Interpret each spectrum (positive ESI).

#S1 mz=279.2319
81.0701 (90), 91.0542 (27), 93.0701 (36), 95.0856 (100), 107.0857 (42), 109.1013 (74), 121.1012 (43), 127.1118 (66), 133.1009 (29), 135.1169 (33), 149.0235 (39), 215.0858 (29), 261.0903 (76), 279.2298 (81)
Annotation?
The ion is C18H31O2+. Observed at 4.9 min.
Fragment ions: 279.2298 C18H31O2+ (precursor); 135.1169 C10H15+; 133.1009 C10H13+; 127.1118 C8H15O+; 121.1012 C9H13+; 109.1013 C8H13+; 107.0857 C8H11+; 95.0856 C7H11+; 93.0701 C7H9+; 91.0542 C7H7+; 81.0701 C6H9+

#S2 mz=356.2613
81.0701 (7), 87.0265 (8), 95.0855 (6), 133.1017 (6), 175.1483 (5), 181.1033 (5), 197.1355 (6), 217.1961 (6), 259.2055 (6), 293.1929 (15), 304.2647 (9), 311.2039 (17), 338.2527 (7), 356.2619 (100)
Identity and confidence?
Best formula C20H37NO2S as [M+H]+; not identified further. Observed at 4.9 min.
Fragment ions: 356.2619 C20H38NO2S+ (precursor); 338.2527 C20H36NOS+ (H2O lost); 311.2039 C18H31O2S+ (C2H7N lost); 304.2647 C20H34NO+ (H4OS lost); 293.1929 C18H29OS+ (C2H9NO lost); 259.2055 C18H27O+ (C2H11NOS lost); 217.1961 C16H25+; 197.1355 C12H21S+; 175.1483 C13H19+; 133.1017 C10H13+; 95.0855 C7H11+; 87.0265 C4H7S+; 81.0701 C6H9+

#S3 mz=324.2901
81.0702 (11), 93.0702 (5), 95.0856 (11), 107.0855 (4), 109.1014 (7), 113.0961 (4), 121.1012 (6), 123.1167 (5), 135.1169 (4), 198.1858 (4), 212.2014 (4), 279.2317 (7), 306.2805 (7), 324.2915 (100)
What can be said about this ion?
The ion is C20H38NO2+. Observed at 4.9 min.
Fragment ions: 324.2915 C20H38NO2+ (precursor); 306.2805 C20H36NO+ (H2O lost); 279.2317 C18H31O2+ (C2H7N lost); 212.2014 C13H26NO+; 198.1858 C12H24NO+; 135.1169 C10H15+; 123.1167 C9H15+; 121.1012 C9H13+; 113.0961 C7H13O+; 109.1014 C8H13+; 107.0855 C8H11+; 95.0856 C7H11+; 93.0702 C7H9+; 81.0702 C6H9+

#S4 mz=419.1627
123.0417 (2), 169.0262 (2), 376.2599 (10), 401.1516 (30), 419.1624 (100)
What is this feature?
No confident match or formula. Observed at 4.9 min.

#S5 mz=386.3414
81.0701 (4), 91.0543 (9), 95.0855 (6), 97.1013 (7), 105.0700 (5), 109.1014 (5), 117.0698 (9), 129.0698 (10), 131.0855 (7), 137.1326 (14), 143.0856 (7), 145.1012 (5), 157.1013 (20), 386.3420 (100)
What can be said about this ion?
The ion is C26H44NO+. Observed at 4.9 min.
Fragment ions: 386.3420 C26H44NO+ (precursor); 157.1013 C12H13+; 145.1012 C11H13+; 143.0856 C11H11+; 137.1326 C10H17+; 131.0855 C10H11+; 129.0698 C10H9+; 117.0698 C9H9+; 109.1014 C8H13+; 105.0700 C8H9+; 97.1013 C7H13+; 95.0855 C7H11+; 91.0543 C7H7+; 81.0701 C6H9+

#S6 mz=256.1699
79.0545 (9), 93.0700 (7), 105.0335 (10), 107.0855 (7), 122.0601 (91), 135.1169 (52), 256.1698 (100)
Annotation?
The ion is C17H22NO+. Likely class: Benzene and substituted derivatives. Observed at 5.0 min.
Fragment ions: 256.1698 C17H22NO+ (precursor); 135.1169 C10H15+; 122.0601 C7H8NO+; 107.0855 C8H11+; 105.0335 C7H5O+; 93.0700 C7H9+; 79.0545 C6H7+

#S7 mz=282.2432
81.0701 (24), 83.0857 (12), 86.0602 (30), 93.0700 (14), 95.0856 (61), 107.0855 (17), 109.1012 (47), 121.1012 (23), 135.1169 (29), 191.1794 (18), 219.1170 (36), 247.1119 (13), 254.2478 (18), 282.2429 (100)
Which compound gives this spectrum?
The ion is C17H32NO2+. Observed at 5.0 min.
Fragment ions: 282.2429 C17H32NO2+ (precursor); 254.2478 C16H32NO+ (CO lost); 191.1794 C14H23+ (C3H9NO2 lost); 135.1169 C10H15+; 121.1012 C9H13+; 109.1012 C8H13+; 107.0855 C8H11+; 95.0856 C7H11+; 93.0700 C7H9+; 86.0602 C4H8NO+; 83.0857 C6H11+; 81.0701 C6H9+

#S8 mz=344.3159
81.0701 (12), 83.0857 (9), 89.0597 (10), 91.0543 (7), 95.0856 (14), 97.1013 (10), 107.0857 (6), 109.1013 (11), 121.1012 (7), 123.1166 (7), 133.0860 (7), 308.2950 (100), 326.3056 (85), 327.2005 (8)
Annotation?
Ion C20H42NO3+, likely [M+H]+ of C20H41NO3; structure open. Observed at 5.0 min.
Fragment ions: 326.3056 C20H40NO2+ (H2O lost); 308.2950 C20H38NO+ (2 H2O lost); 123.1166 C9H15+; 121.1012 C9H13+; 109.1013 C8H13+; 107.0857 C8H11+; 97.1013 C7H13+; 95.0856 C7H11+; 91.0543 C7H7+; 83.0857 C6H11+; 81.0701 C6H9+

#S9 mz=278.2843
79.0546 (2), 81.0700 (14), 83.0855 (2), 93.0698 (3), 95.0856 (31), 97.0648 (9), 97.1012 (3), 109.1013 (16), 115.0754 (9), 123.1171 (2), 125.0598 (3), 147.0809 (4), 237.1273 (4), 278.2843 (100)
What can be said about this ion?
The ion is C19H36N+. Observed at 5.0 min.
Fragment ions: 278.2843 C19H36N+ (precursor); 123.1171 C9H15+; 109.1013 C8H13+; 97.1012 C7H13+; 95.0856 C7H11+; 93.0698 C7H9+; 83.0855 C6H11+; 81.0700 C6H9+; 79.0546 C6H7+

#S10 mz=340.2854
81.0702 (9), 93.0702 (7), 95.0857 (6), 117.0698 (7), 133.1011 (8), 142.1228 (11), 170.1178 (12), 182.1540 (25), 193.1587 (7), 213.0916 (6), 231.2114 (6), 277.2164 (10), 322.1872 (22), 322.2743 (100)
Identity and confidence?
Ion C20H38NO3+, likely [M+H]+ of C20H37NO3; structure open. Observed at 5.0 min.
Fragment ions: 322.2743 C20H36NO2+ (H2O lost); 277.2164 C18H29O2+ (C2H9NO lost); 231.2114 C17H27+; 193.1587 C13H21O+; 182.1540 C11H20NO+; 170.1178 C9H16NO2+; 142.1228 C8H16NO+; 133.1011 C10H13+; 117.0698 C9H9+; 95.0857 C7H11+; 93.0702 C7H9+; 81.0702 C6H9+

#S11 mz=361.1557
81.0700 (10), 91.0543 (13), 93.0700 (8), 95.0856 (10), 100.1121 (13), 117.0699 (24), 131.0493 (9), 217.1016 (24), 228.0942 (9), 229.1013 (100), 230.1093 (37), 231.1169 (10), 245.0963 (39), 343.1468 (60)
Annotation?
Level 4: C20H25O4P | [M+H]+. Observed at 5.0 min.
Fragment ions: 343.1468 C20H24O3P+ (H2O lost); 245.0963 C18H13O+; 231.1169 C18H15+; 230.1093 C18H14+•; 229.1013 C18H13+; 217.1016 C17H13+; 131.0493 C9H7O+; 117.0699 C9H9+; 95.0856 C7H11+; 93.0700 C7H9+; 91.0543 C7H7+; 81.0700 C6H9+

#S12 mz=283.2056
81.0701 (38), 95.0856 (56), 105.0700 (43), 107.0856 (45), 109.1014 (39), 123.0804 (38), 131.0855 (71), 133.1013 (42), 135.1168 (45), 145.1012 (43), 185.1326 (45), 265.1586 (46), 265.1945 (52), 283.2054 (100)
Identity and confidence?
The ion is C20H27O+. Observed at 5.0 min.
Fragment ions: 283.2054 C20H27O+ (precursor); 265.1945 C20H25+ (H2O lost); 185.1326 C14H17+ (C6H10O lost); 145.1012 C11H13+; 135.1168 C10H15+; 133.1013 C10H13+; 131.0855 C10H11+; 123.0804 C8H11O+; 109.1014 C8H13+; 107.0856 C8H11+; 105.0700 C8H9+; 95.0856 C7H11+; 81.0701 C6H9+

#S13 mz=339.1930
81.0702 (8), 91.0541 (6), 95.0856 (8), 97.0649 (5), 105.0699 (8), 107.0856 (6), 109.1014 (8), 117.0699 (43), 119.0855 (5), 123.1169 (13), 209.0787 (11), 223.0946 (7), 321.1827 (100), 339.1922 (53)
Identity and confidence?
Ion C20H28NaO3+, likely [M+Na]+ of C20H28O3; structure open. Observed at 5.1 min.
Fragment ions: 339.1922 C20H28NaO3+ (precursor); 321.1827 C20H26NaO2+ (H2O lost); 123.1169 C9H15+; 119.0855 C9H11+; 117.0699 C9H9+; 109.1014 C8H13+; 107.0856 C8H11+; 105.0699 C8H9+; 97.0649 C6H9O+; 95.0856 C7H11+; 91.0541 C7H7+; 81.0702 C6H9+

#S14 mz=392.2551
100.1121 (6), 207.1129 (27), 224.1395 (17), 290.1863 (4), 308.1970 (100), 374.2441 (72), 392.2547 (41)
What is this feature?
The ion is C21H34N3O4+. Likely class: Benzene and substituted derivatives. Observed at 5.1 min.
Fragment ions: 392.2547 C21H34N3O4+ (precursor); 374.2441 C21H32N3O3+ (H2O lost); 308.1970 C16H26N3O3+ (C5H8O lost); 290.1863 C16H24N3O2+; 224.1395 C11H18N3O2+; 207.1129 C11H15N2O2+; 100.1121 C6H14N+

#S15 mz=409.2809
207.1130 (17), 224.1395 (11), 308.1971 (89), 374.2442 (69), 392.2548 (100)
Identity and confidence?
Best ion formula, uncertain: C21H37N4O4+. Observed at 5.1 min.
Fragment ions: 392.2548 C21H34N3O4+ (NH3 lost); 374.2442 C21H32N3O3+ (H2O + NH3 lost); 308.1971 C16H26N3O3+; 224.1395 C11H18N3O2+; 207.1130 C11H15N2O2+

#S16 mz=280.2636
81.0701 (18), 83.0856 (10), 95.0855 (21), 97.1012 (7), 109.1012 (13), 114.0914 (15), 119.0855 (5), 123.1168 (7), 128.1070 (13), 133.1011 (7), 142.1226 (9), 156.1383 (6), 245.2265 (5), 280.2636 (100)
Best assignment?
The ion is C18H34NO+. Observed at 5.1 min.
Fragment ions: 280.2636 C18H34NO+ (precursor); 245.2265 C18H29+ (H2O + NH3 lost); 156.1383 C9H18NO+; 142.1226 C8H16NO+; 133.1011 C10H13+; 128.1070 C7H14NO+; 123.1168 C9H15+; 119.0855 C9H11+; 114.0914 C6H12NO+; 109.1012 C8H13+; 97.1012 C7H13+; 95.0855 C7H11+; 83.0856 C6H11+; 81.0701 C6H9+

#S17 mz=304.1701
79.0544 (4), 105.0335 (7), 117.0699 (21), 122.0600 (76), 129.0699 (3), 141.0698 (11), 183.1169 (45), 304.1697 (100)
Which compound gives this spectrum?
Ion C21H22NO+, likely [M+H]+ of C21H21NO; structure open. Observed at 5.1 min.
Fragment ions: 304.1697 C21H22NO+ (precursor); 183.1169 C14H15+; 141.0698 C11H9+; 129.0699 C10H9+; 122.0600 C7H8NO+; 117.0699 C9H9+; 105.0335 C7H5O+; 79.0544 C6H7+

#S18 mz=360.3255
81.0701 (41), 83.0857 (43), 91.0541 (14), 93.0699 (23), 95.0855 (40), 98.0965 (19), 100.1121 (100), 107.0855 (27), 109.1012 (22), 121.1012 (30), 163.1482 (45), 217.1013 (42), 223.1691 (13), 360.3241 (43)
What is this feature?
Ion C24H42NO+, likely [M+H]+ of C24H41NO; structure open. Observed at 5.1 min.
Fragment ions: 360.3241 C24H42NO+ (precursor); 163.1482 C12H19+; 121.1012 C9H13+; 109.1012 C8H13+; 107.0855 C8H11+; 100.1121 C6H14N+; 98.0965 C6H12N+; 95.0855 C7H11+; 93.0699 C7H9+; 91.0541 C7H7+; 83.0857 C6H11+; 81.0701 C6H9+

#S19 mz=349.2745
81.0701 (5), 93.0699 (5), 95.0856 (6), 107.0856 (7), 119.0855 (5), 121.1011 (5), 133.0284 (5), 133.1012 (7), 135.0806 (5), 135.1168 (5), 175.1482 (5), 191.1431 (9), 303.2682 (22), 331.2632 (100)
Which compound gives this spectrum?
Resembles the [M+H-H2O]+ spectrum of FA 18:3 (m/z 261.2213); the precursor differs by +C4H8O2. Ion formula C22H37O3+. Treat the relationship as a lead only. Observed at 5.1 min.
Fragment ions: 331.2632 C22H35O2+ (H2O lost); 175.1482 C13H19+; 135.1168 C10H15+; 135.0806 C9H11O+; 133.1012 C10H13+; 121.1011 C9H13+; 119.0855 C9H11+; 107.0856 C8H11+; 95.0856 C7H11+; 93.0699 C7H9+; 81.0701 C6H9+

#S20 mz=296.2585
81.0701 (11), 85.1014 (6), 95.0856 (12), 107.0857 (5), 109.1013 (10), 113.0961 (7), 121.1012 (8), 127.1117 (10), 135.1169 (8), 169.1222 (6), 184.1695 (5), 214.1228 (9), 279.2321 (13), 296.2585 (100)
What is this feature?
The ion is C18H34NO2+. Observed at 5.2 min.
Fragment ions: 296.2585 C18H34NO2+ (precursor); 279.2321 C18H31O2+ (NH3 lost); 184.1695 C11H22NO+; 169.1222 C10H17O2+; 135.1169 C10H15+; 127.1117 C8H15O+; 121.1012 C9H13+; 113.0961 C7H13O+; 109.1013 C8H13+; 107.0857 C8H11+; 95.0856 C7H11+; 85.1014 C6H13+; 81.0701 C6H9+

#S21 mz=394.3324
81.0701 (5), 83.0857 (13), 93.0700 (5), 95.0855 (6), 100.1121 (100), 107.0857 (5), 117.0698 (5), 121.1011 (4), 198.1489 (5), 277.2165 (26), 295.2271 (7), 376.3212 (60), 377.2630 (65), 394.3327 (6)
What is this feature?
Ion C24H44NO3+, likely [M+H]+ of C24H43NO3; structure open. Observed at 5.2 min.
Fragment ions: 394.3327 C24H44NO3+ (precursor); 376.3212 C24H42NO2+ (H2O lost); 295.2271 C18H31O3+ (C6H13N lost); 277.2165 C18H29O2+; 198.1489 C11H20NO2+; 121.1011 C9H13+; 117.0698 C9H9+; 107.0857 C8H11+; 100.1121 C6H14N+; 95.0855 C7H11+; 93.0700 C7H9+; 83.0857 C6H11+; 81.0701 C6H9+

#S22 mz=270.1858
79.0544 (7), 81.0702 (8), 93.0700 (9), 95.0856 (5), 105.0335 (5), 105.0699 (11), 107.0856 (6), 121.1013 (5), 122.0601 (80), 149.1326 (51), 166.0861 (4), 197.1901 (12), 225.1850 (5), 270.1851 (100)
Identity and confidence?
Ion C18H24NO+, likely [M+H]+ of C18H23NO; structure open. Likely class: Benzene and substituted derivatives. Observed at 5.2 min.
Fragment ions: 270.1851 C18H24NO+ (precursor); 149.1326 C11H17+; 122.0601 C7H8NO+; 121.1013 C9H13+; 107.0856 C8H11+; 105.0699 C8H9+; 105.0335 C7H5O+; 95.0856 C7H11+; 93.0700 C7H9+; 81.0702 C6H9+; 79.0544 C6H7+

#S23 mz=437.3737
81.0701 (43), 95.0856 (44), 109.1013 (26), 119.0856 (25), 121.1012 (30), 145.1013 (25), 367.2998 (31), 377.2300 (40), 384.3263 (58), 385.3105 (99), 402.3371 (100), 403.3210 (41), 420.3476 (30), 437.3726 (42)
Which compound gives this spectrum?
C26H49N2O3+ fits the precursor and fragments; [M+H]+ of C26H48N2O3. Structure not assigned. Observed at 5.2 min.
Fragment ions: 437.3726 C26H49N2O3+ (precursor); 420.3476 C26H46NO3+ (NH3 lost); 402.3371 C26H44NO2+ (H2O + NH3 lost); 384.3263 C26H42NO+ (2 H2O + NH3 lost); 145.1013 C11H13+; 121.1012 C9H13+; 119.0856 C9H11+; 109.1013 C8H13+; 95.0856 C7H11+; 81.0701 C6H9+

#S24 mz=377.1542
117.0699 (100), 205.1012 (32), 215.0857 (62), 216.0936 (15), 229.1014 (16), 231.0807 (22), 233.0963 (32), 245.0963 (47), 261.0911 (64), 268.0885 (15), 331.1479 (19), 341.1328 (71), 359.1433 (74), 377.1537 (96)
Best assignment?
The ion is C27H21O2+. Observed at 5.2 min.
Fragment ions: 377.1537 C27H21O2+ (precursor); 359.1433 C27H19O+ (H2O lost); 341.1328 C27H17+ (2 H2O lost); 331.1479 C26H19+ (CH2O2 lost); 268.0885 C20H12O+•; 261.0911 C18H13O2+; 245.0963 C18H13O+; 233.0963 C17H13O+; 231.0807 C17H11O+; 229.1014 C18H13+; 216.0936 C17H12+•; 215.0857 C17H11+; 205.1012 C16H13+; 117.0699 C9H9+

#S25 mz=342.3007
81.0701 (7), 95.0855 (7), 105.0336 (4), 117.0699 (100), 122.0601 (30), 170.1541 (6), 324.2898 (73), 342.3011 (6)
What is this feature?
Ion C20H40NO3+, likely [M+H]+ of C20H39NO3; structure open. Observed at 5.2 min.
Fragment ions: 342.3011 C20H40NO3+ (precursor); 324.2898 C20H38NO2+ (H2O lost); 170.1541 C10H20NO+; 122.0601 C7H8NO+; 117.0699 C9H9+; 105.0336 C7H5O+; 95.0855 C7H11+; 81.0701 C6H9+

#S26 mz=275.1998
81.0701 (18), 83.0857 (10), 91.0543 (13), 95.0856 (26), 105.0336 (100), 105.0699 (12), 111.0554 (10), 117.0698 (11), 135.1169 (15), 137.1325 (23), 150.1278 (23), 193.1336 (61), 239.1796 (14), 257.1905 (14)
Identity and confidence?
The ion is C18H27O2+. Observed at 5.2 min.
Fragment ions: 257.1905 C18H25O+ (H2O lost); 239.1796 C18H23+ (2 H2O lost); 137.1325 C10H17+; 135.1169 C10H15+; 117.0698 C9H9+; 105.0699 C8H9+; 105.0336 C7H5O+; 95.0856 C7H11+; 91.0543 C7H7+; 83.0857 C6H11+; 81.0701 C6H9+

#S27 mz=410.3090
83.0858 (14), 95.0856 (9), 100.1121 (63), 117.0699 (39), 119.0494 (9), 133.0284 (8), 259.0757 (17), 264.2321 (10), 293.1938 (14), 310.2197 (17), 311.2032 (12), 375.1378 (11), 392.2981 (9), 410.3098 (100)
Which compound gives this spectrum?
C24H44NO2S+ fits the precursor and fragments; [M+H]+ of C24H43NO2S. Structure not assigned. Observed at 5.3 min.
Fragment ions: 410.3098 C24H44NO2S+ (precursor); 392.2981 C24H42NOS+ (H2O lost); 311.2032 C18H31O2S+ (C6H13N lost); 310.2197 C18H32NOS+; 293.1938 C18H29OS+; 264.2321 C17H30NO+; 133.0284 C8H5O2+; 119.0494 C8H7O+; 117.0699 C9H9+; 100.1121 C6H14N+; 95.0856 C7H11+; 83.0858 C6H11+

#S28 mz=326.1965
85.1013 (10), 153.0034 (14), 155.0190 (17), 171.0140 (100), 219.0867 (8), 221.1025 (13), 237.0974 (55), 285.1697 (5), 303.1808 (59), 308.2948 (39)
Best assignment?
No annotation. Observed at 5.4 min.

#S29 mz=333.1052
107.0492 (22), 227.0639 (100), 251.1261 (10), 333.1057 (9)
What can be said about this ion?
Ion C20H17N2OS+, likely [M+H]+ of C20H16N2OS; structure open. Likely class: Benzothiazoles. Observed at 5.4 min.
Fragment ions: 333.1057 C20H17N2OS+ (precursor); 227.0639 C13H11N2S+; 107.0492 C7H7O+
Ranked candidates for C20H16N2OS [M+H]+: 0.09 2-[[4-(1,3-benzothiazol-2-yl)anilino]methyl]phenol, Oc1ccccc1CNc1ccc(-c2nc3ccccc3s2)cc1; 0.06 Oc1ccccc1CNc1ccccc1-c1nc2ccccc2s1 (in silico); 0.85 something else

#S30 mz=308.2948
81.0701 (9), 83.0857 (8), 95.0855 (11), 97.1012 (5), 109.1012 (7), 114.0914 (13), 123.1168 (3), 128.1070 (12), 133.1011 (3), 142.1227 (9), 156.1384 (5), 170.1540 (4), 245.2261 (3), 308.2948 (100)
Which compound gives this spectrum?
The ion is C20H38NO+. Likely class: Fatty Acyls. Observed at 5.4 min.
Fragment ions: 308.2948 C20H38NO+ (precursor); 245.2261 C18H29+ (C2H9NO lost); 170.1540 C10H20NO+; 156.1384 C9H18NO+; 142.1227 C8H16NO+; 133.1011 C10H13+; 128.1070 C7H14NO+; 123.1168 C9H15+; 114.0914 C6H12NO+; 109.1012 C8H13+; 97.1012 C7H13+; 95.0855 C7H11+; 83.0857 C6H11+; 81.0701 C6H9+

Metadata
Organism: Marinobacter
Mass spectrometer: Q Exactive
Preparation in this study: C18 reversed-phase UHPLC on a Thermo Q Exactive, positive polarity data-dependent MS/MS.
Study: Bacterial inhibitory zone exp 20190118
Keywords: bacteria
